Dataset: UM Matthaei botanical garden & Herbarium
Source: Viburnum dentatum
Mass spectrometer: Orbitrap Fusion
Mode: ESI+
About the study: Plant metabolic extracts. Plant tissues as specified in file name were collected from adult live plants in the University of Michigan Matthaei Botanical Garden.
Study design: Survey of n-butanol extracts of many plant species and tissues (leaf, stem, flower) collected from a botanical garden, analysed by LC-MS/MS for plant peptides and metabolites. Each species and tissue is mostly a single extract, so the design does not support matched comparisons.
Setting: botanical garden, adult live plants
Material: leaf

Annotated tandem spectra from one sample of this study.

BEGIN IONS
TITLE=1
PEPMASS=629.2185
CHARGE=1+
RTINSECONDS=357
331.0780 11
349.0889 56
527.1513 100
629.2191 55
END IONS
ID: Ion C30H38NaO13+, likely [M+Na]+ of C30H38O13; structure open. Likely class: Prenol lipids. Estimated probability 0.99.
Peak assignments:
  m/z 331.0780 C15H16NaO7+
  m/z 349.0889 C15H18NaO8+
  m/z 527.1513 C25H28NaO11+
  m/z 629.2191 C30H38NaO13+ (precursor)
Ranked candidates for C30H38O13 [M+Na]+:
  CC(C)CC(=O)OC1OC=C(COC2OC(CO)C(O)C(O)C2OC(=O)C=Cc2ccc(O)cc2)C2C=CC(O)(CO)C12 (in silico) 0.10
  none of these 0.90

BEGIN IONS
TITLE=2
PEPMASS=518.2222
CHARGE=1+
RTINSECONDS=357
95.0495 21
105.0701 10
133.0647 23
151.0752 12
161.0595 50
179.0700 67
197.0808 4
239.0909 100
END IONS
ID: Ion formula C23H36NO12+; adduct and structure open. Likely class: Prenol lipids. Estimated probability 0.96.
Peak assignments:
  m/z 95.0495 C6H7O+
  m/z 105.0701 C8H9+
  m/z 133.0647 C9H9O+
  m/z 151.0752 C9H11O2+
  m/z 197.0808 C10H13O4+
  m/z 239.0909 C12H15O5+

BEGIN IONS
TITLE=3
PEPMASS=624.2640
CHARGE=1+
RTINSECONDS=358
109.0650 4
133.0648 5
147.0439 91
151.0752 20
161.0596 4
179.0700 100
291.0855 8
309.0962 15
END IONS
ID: Ion C30H42NO13+, likely [M+NH4]+ of C30H38O13; structure open. Likely class: Prenol lipids. Estimated probability 0.99.
Peak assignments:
  m/z 109.0650 C7H9O+
  m/z 133.0648 C9H9O+
  m/z 147.0439 C9H7O2+
  m/z 151.0752 C9H11O2+
  m/z 291.0855 C15H15O6+
  m/z 309.0962 C15H17O7+

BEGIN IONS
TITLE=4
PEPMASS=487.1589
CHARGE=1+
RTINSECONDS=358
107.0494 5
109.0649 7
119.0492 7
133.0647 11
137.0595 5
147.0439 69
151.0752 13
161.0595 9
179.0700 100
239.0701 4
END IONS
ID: Ion formula probably C25H27O10+. Estimated probability 0.81.
Peak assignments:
  m/z 107.0494 C7H7O+
  m/z 109.0649 C7H9O+
  m/z 119.0492 C8H7O+
  m/z 133.0647 C9H9O+
  m/z 137.0595 C8H9O2+
  m/z 147.0439 C9H7O2+
  m/z 151.0752 C9H11O2+
  m/z 239.0701 C15H11O3+

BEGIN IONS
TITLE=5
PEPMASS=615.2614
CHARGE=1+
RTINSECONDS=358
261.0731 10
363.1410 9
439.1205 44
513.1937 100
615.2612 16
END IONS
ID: Ion C27H44NaO14+, likely [M+Na]+ of C27H44O14; structure open. Likely class: Prenol lipids. Estimated probability 0.99.
Peak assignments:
  m/z 261.0731 C12H14NaO5+
  m/z 363.1410 C17H24NaO7+
  m/z 439.1205 C18H24NaO11+
  m/z 513.1937 C22H34NaO12+
  m/z 615.2612 C27H44NaO14+ (precursor)

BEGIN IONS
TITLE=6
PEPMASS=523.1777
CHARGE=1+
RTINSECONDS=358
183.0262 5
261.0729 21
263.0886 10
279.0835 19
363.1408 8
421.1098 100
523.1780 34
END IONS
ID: Ion C23H32NaO12+, likely [M+Na]+ of C23H32O12; structure open. Likely class: Prenol lipids. Estimated probability 1.00.
Peak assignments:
  m/z 183.0262 C6H8NaO5+
  m/z 261.0729 C12H14NaO5+
  m/z 263.0886 C12H16NaO5+
  m/z 279.0835 C12H16NaO6+
  m/z 363.1408 C17H24NaO7+
  m/z 421.1098 C18H22NaO10+
  m/z 523.1780 C23H32NaO12+ (precursor)

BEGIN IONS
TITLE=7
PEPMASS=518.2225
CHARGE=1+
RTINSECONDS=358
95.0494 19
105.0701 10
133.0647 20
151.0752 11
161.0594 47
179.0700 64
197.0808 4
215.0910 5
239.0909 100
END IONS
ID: Ion formula C23H36NO12+; adduct and structure open. Likely class: Prenol lipids. Estimated probability 0.96.
Peak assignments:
  m/z 95.0494 C6H7O+
  m/z 105.0701 C8H9+
  m/z 133.0647 C9H9O+
  m/z 151.0752 C9H11O2+
  m/z 197.0808 C10H13O4+
  m/z 215.0910 C10H15O5+
  m/z 239.0909 C12H15O5+

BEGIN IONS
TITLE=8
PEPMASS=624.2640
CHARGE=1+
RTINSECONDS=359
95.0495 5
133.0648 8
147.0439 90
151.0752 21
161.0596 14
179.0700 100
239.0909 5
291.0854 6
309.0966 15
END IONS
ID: Ion C30H42NO13+, likely [M+NH4]+ of C30H38O13; structure open. Likely class: Prenol lipids. Estimated probability 0.99.
Peak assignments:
  m/z 95.0495 C6H7O+
  m/z 133.0648 C9H9O+
  m/z 147.0439 C9H7O2+
  m/z 151.0752 C9H11O2+
  m/z 239.0909 C12H15O5+
  m/z 309.0966 C15H17O7+

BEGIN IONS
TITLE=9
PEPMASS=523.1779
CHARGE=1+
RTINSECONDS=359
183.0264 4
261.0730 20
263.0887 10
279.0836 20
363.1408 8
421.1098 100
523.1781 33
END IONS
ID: Ion C23H32NaO12+, likely [M+Na]+ of C23H32O12; structure open. Likely class: Prenol lipids. Estimated probability 1.00.
Peak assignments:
  m/z 183.0264 C6H8NaO5+
  m/z 261.0730 C12H14NaO5+
  m/z 263.0887 C12H16NaO5+
  m/z 279.0836 C12H16NaO6+
  m/z 363.1408 C17H24NaO7+
  m/z 421.1098 C18H22NaO10+
  m/z 523.1781 C23H32NaO12+ (precursor)

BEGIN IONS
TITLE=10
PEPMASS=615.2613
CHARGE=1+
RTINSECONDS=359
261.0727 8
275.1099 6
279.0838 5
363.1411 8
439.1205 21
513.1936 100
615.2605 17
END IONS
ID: Ion C27H44NaO14+, likely [M+Na]+ of C27H44O14; structure open. Likely class: Prenol lipids. Estimated probability 0.99.
Peak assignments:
  m/z 261.0727 C12H14NaO5+
  m/z 275.1099 C10H20NaO7+
  m/z 279.0838 C12H16NaO6+
  m/z 363.1411 C17H24NaO7+
  m/z 439.1205 C18H24NaO11+
  m/z 513.1936 C22H34NaO12+
  m/z 615.2605 C27H44NaO14+ (precursor)

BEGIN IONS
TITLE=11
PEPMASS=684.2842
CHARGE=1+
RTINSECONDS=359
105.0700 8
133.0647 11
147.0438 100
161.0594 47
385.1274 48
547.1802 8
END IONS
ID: Ion C32H46NO15+, likely [M+NH4]+ of C32H42O15; structure open. Likely class: Prenol lipids. Estimated probability 0.99.
Peak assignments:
  m/z 105.0700 C8H9+
  m/z 133.0647 C9H9O+
  m/z 147.0438 C9H7O2+
  m/z 385.1274 C21H21O7+

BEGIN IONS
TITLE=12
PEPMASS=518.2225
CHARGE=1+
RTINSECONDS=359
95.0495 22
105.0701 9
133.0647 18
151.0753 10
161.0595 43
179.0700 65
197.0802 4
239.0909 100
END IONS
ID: Ion formula C23H36NO12+; adduct and structure open. Likely class: Prenol lipids. Estimated probability 0.96.
Peak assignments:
  m/z 95.0495 C6H7O+
  m/z 105.0701 C8H9+
  m/z 133.0647 C9H9O+
  m/z 151.0753 C9H11O2+
  m/z 197.0802 C10H13O4+
  m/z 239.0909 C12H15O5+

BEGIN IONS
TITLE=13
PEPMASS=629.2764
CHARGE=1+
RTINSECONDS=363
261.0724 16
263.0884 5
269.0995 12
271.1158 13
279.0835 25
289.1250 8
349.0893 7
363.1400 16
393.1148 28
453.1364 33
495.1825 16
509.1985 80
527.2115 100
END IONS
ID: Not annotated.

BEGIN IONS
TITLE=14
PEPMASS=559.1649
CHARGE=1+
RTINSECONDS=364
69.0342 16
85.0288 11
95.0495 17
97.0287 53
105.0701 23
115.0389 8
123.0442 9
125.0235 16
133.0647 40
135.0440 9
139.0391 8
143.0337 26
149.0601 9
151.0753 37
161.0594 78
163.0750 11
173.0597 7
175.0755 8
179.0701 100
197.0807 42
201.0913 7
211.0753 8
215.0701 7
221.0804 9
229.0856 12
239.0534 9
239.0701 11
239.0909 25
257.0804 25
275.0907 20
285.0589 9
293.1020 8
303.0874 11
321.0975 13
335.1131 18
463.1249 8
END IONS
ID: Ion formula C24H31O15+; adduct and structure open. Estimated probability 0.98.
Peak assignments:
  m/z 69.0342 C4H5O+
  m/z 85.0288 C4H5O2+
  m/z 95.0495 C6H7O+
  m/z 97.0287 C5H5O2+
  m/z 105.0701 C8H9+
  m/z 115.0389 C5H7O3+
  m/z 123.0442 C7H7O2+
  m/z 125.0235 C6H5O3+
  m/z 133.0647 C9H9O+
  m/z 135.0440 C8H7O2+
  m/z 139.0391 C7H7O3+
  m/z 143.0337 C6H7O4+
  m/z 149.0601 C9H9O2+
  m/z 151.0753 C9H11O2+
  m/z 163.0750 C10H11O2+
  m/z 173.0597 C11H9O2+
  m/z 175.0755 C11H11O2+
  m/z 197.0807 C10H13O4+
  m/z 201.0913 C13H13O2+
  m/z 211.0753 C14H11O2+
  m/z 215.0701 C13H11O3+
  m/z 221.0804 C12H13O4+
  m/z 229.0856 C14H13O3+
  m/z 239.0701 C15H11O3+
  m/z 239.0909 C12H15O5+
  m/z 257.0804 C15H13O4+
  m/z 275.0907 C15H15O5+
  m/z 293.1020 C15H17O6+
  m/z 303.0874 C16H15O6+
  m/z 321.0975 C16H17O7+
  m/z 335.1131 C17H19O7+
  m/z 463.1249 C22H23O11+

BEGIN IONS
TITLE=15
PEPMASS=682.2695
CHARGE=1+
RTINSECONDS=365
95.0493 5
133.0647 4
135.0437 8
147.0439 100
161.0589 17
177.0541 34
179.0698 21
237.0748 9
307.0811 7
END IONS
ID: Ion C32H44NO15+, likely [M+NH4]+ of C32H40O15; structure open. Likely class: Prenol lipids. Estimated probability 0.95.
Peak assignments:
  m/z 95.0493 C6H7O+
  m/z 133.0647 C9H9O+
  m/z 135.0437 C8H7O2+
  m/z 147.0439 C9H7O2+
  m/z 177.0541 C10H9O3+
  m/z 307.0811 C15H15O7+

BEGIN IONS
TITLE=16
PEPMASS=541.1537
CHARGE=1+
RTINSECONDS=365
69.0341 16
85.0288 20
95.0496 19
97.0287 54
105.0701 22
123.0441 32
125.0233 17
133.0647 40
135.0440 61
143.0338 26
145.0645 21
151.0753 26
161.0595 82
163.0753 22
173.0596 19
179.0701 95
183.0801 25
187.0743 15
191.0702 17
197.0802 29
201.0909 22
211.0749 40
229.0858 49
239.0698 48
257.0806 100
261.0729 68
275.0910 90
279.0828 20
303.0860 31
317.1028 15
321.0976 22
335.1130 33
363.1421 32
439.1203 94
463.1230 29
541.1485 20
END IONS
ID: Ion formula C24H29O14+; adduct and structure open. Estimated probability 0.92.
Peak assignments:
  m/z 69.0341 C4H5O+
  m/z 85.0288 C4H5O2+
  m/z 95.0496 C6H7O+
  m/z 97.0287 C5H5O2+
  m/z 105.0701 C8H9+
  m/z 123.0441 C7H7O2+
  m/z 125.0233 C6H5O3+
  m/z 133.0647 C9H9O+
  m/z 135.0440 C8H7O2+
  m/z 143.0338 C6H7O4+
  m/z 145.0645 C10H9O+
  m/z 151.0753 C9H11O2+
  m/z 163.0753 C10H11O2+
  m/z 173.0596 C11H9O2+
  m/z 183.0801 C13H11O+
  m/z 191.0702 C11H11O3+
  m/z 197.0802 C10H13O4+
  m/z 201.0909 C13H13O2+
  m/z 211.0749 C14H11O2+
  m/z 229.0858 C14H13O3+
  m/z 239.0698 C15H11O3+
  m/z 257.0806 C15H13O4+
  m/z 275.0910 C15H15O5+
  m/z 303.0860 C16H15O6+
  m/z 317.1028 C17H17O6+
  m/z 321.0976 C16H17O7+
  m/z 335.1130 C17H19O7+
  m/z 463.1230 C22H23O11+

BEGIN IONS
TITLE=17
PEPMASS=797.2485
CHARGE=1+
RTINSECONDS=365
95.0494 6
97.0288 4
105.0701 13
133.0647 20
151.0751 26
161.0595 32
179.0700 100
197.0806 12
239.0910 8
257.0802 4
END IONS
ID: Ion formula C36H45O20+; adduct and structure open. Estimated probability 0.93.
Peak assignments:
  m/z 95.0494 C6H7O+
  m/z 97.0288 C5H5O2+
  m/z 105.0701 C8H9+
  m/z 133.0647 C9H9O+
  m/z 151.0751 C9H11O2+
  m/z 197.0806 C10H13O4+
  m/z 239.0910 C12H15O5+
  m/z 257.0802 C15H13O4+

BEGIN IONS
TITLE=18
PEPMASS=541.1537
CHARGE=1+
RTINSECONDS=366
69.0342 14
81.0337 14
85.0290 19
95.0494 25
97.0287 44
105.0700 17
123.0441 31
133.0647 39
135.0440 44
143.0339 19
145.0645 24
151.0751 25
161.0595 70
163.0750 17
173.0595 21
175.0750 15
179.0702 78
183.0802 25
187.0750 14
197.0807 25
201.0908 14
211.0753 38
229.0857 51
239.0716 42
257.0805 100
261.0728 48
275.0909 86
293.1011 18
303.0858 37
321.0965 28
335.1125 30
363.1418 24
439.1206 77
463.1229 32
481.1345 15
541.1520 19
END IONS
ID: Ion formula C24H29O14+; adduct and structure open. Estimated probability 0.92.
Peak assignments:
  m/z 69.0342 C4H5O+
  m/z 81.0337 C5H5O+
  m/z 85.0290 C4H5O2+
  m/z 95.0494 C6H7O+
  m/z 97.0287 C5H5O2+
  m/z 105.0700 C8H9+
  m/z 123.0441 C7H7O2+
  m/z 133.0647 C9H9O+
  m/z 135.0440 C8H7O2+
  m/z 143.0339 C6H7O4+
  m/z 145.0645 C10H9O+
  m/z 151.0751 C9H11O2+
  m/z 163.0750 C10H11O2+
  m/z 173.0595 C11H9O2+
  m/z 175.0750 C11H11O2+
  m/z 183.0802 C13H11O+
  m/z 187.0750 C12H11O2+
  m/z 197.0807 C10H13O4+
  m/z 201.0908 C13H13O2+
  m/z 211.0753 C14H11O2+
  m/z 229.0857 C14H13O3+
  m/z 257.0805 C15H13O4+
  m/z 275.0909 C15H15O5+
  m/z 303.0858 C16H15O6+
  m/z 321.0965 C16H17O7+
  m/z 335.1125 C17H19O7+
  m/z 463.1229 C22H23O11+
  m/z 481.1345 C22H25O12+
  m/z 541.1520 C24H29O14+ (precursor)
